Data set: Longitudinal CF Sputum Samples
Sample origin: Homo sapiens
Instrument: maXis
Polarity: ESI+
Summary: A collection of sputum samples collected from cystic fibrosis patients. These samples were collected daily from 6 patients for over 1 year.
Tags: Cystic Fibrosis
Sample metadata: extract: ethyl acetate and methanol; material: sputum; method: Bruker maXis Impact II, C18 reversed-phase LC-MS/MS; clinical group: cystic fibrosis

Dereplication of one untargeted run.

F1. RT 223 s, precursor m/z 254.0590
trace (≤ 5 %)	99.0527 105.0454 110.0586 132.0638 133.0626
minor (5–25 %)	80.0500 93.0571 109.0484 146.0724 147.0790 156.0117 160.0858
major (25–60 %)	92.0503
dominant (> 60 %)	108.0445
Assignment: Composition C10H12N3O3S+; not identified further. Confidence 1.00.
Peak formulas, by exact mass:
  160.0858: C9H10N3+ (CH2O3S lost)
  156.0117: C6H6NO2S+ (C4H6N2O lost)
  108.0445: C6H6NO+
  93.0571: C6H7N+•
  92.0503: C6H6N+
  80.0500: C5H6N+

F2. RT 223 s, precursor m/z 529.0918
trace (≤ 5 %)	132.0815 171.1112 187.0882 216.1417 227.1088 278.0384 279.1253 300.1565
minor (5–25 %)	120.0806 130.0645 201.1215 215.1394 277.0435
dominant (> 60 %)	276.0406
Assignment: C20H22N6NaO6S2+; most likely C10H11N3O3S as [2M+Na]+. No structure assigned. Class: Benzene and substituted derivatives. Another ion of the same compound would help confirm this. Confidence 0.93.
Peak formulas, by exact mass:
  132.0815: C9H10N+
  130.0645: C9H8N+
  120.0806: C8H10N+

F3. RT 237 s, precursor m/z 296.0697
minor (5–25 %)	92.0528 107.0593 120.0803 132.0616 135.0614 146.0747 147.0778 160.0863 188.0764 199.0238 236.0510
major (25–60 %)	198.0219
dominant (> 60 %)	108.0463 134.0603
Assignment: Best structure, with high confidence: Acetyl-sulfamethoxazole, CC(=O)Nc1ccc(S(=O)(=O)Nc2cc(C)on2)cc1 (C12H13N3O4S, [M+H]+). Confidence 0.91.
Possible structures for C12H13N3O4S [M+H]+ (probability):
  0.91 Acetyl-sulfamethoxazole, CC(=O)Nc1ccc(S(=O)(=O)Nc2cc(C)on2)cc1
  0.09 something else
Peak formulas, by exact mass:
  198.0219: C8H8NO3S+ (C4H6N2O lost)
  160.0863: C9H10N3+
  147.0778: C8H9N3+•
  134.0603: C8H8NO+
  120.0803: C8H10N+
  107.0593: C6H7N2+

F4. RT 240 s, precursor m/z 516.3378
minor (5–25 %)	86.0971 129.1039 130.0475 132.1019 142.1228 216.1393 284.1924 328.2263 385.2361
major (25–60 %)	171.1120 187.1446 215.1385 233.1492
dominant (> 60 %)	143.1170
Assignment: C24H46N5O7+; most likely C24H45N5O7 as [M+H]+. No structure assigned. Confidence 0.93.
Peak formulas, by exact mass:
  385.2361: C22H31N3O3+•
  328.2263: C21H30NO2+
  284.1924: C9H26N5O5+
  233.1492: C10H21N2O4+
  215.1385: C10H19N2O3+
  187.1446: C9H19N2O2+
  171.1120: C8H15N2O2+
  143.1170: C7H15N2O+
  142.1228: C8H16NO+
  132.1019: C6H14NO2+
  86.0971: C5H12N+

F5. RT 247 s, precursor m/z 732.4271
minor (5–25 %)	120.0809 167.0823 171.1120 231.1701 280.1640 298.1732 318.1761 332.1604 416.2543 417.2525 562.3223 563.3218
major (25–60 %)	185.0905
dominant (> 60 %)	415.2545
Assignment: C36H58N7O9+; most likely C36H57N7O9 as [M+H]+. No structure assigned. Confidence 0.91.
Peak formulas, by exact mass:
  563.3218: C31H47O9+
  562.3223: C28H44N5O7+
  416.2543: C23H34N3O4+
  415.2545: C19H35N4O6+
  318.1761: C12H24N5O5+
  280.1640: C14H22N3O3+
  231.1701: C11H23N2O3+
  171.1120: C8H15N2O2+
  120.0809: C8H10N+

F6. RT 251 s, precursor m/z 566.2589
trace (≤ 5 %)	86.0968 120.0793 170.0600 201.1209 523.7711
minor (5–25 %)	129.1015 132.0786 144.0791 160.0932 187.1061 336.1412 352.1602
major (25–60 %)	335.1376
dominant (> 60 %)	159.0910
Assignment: C29H36N5O7+; most likely C29H35N5O7 as [M+H]+. No structure assigned. Confidence 0.94.
Possible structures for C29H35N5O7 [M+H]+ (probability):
  0.13 CC(C)C(NC(=O)C(N)CC(=O)O)C(=O)NC(Cc1c[nH]c2ccccc12)C(=O)NC(Cc1ccccc1)C(=O)O (in silico)
  0.05 CC(C)C(N)C(=O)NC(CC(=O)O)C(=O)NC(Cc1c[nH]c2ccccc12)C(=O)NC(Cc1ccccc1)C(=O)O (in silico)
  0.82 something else
Peak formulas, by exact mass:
  352.1602: C15H22N5O5+
  335.1376: C20H19N2O3+
  170.0600: C11H8NO+
  159.0910: C10H11N2+
  129.1015: C6H13N2O+

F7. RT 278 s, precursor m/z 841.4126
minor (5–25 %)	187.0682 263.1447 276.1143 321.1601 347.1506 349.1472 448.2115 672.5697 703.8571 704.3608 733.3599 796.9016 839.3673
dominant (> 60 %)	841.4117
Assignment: No annotation.

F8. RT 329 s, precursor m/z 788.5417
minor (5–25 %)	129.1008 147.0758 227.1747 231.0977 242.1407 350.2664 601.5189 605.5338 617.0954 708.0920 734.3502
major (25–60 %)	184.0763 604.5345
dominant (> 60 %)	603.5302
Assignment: Level 3: PS 36:2 | C42H78NO10P | [M+H]+.
Peak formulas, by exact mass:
  603.5302: C39H71O4+
  601.5189: C39H69O4+
  350.2664: C21H36NO3+
  231.0977: C7H20O6P+

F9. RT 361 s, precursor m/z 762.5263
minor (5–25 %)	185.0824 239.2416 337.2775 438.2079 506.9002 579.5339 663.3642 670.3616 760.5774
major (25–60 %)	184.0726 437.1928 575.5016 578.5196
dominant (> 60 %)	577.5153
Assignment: phosphatidylserine; PS 34:1; C40H76NO10P; [M+H]+.
Peak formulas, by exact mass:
  579.5339: C37H71O4+
  577.5153: C37H69O4+
  575.5016: C37H67O4+
  437.1928: C19H34O9P+
  337.2775: C24H35N+•
  185.0824: C12H11NO+•

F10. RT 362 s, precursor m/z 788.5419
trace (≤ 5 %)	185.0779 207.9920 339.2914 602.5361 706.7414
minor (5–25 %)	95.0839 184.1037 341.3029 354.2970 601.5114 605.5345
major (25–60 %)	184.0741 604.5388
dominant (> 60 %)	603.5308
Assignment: Fragments are those of a phosphatidylserine. Mass fits PS 36:2, C42H78NO10P, as [M+H]+.
Peak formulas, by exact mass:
  604.5388: C35H75NO4P+
  603.5308: C39H71O4+
  602.5361: C35H72NO6+
  354.2970: C21H40NO3+
  341.3029: C21H41O3+

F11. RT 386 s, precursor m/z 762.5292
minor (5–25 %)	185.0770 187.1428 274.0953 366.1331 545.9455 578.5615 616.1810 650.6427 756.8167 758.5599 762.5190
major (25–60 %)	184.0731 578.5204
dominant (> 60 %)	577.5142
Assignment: PS 34:1, C40H76NO10P, [M+H]+; phosphatidylserine by its class-specific fragments. Only the total of carbons and double bonds is known.
Peak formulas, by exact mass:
  762.5190: C40H77NO10P+ (precursor)
  577.5142: C37H69O4+

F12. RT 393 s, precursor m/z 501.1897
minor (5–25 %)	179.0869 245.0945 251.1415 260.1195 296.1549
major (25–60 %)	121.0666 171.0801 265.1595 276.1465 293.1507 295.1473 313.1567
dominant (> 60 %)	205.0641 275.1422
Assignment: Level 2: Fluticasone propionate | C25H31F3O5S | [M+H]+ | CCC(=O)OC1(C(=O)SCF)C(C)CC2C3CC(F)C4=CC(=O)C=CC4(C)C3(F)C(O)CC21C.
Peak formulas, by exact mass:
  313.1567: C23H21O+
  293.1507: C18H20F3+
  251.1415: C18H19O+
  245.0945: C18H13O+
  121.0666: C5H10FO2+
